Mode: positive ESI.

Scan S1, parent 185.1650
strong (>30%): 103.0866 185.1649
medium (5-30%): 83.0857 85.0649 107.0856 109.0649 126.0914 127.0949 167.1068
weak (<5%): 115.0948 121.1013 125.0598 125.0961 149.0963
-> Main product ions: 126.0914 C7H12NO+, 103.0866 C4H11N2O+, 85.0649 C5H9O+. The ion is C10H21N2O+. Estimated probability 0.91. RT 247 s.

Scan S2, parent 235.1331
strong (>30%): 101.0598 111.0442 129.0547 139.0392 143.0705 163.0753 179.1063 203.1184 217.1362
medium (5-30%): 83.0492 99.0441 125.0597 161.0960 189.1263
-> Peaks explained: 129.0547 C6H9O3+, 111.0442 C6H7O2+. The ion is C14H19O3+. Estimated probability 0.99. RT 219 s.

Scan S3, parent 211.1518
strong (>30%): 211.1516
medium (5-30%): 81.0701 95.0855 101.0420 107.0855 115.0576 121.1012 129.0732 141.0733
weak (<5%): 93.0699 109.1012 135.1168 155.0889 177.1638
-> Main product ions: 101.0420 C5H9S+, 95.0855 C7H11+. The ion is C13H23S+. Estimated probability 0.99. RT 204 s.

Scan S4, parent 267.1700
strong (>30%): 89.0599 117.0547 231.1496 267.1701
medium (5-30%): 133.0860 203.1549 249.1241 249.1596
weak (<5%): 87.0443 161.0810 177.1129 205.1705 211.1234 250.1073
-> The ion is C14H23N2O3+. Estimated probability 0.96. RT 203 s.

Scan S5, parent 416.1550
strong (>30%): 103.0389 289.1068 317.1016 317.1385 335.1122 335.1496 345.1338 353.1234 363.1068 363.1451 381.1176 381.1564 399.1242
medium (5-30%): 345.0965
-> Main product ions: 381.1176 C18H21O9+, 363.1068 C18H19O8+. C18H26NO10+; most likely C18H22O10 as [M+NH4]+. No structure assigned. Estimated probability 0.97. RT 221 s.

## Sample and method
Source given for the study: environmental samples
Acquired on: Q Exactive
Preparation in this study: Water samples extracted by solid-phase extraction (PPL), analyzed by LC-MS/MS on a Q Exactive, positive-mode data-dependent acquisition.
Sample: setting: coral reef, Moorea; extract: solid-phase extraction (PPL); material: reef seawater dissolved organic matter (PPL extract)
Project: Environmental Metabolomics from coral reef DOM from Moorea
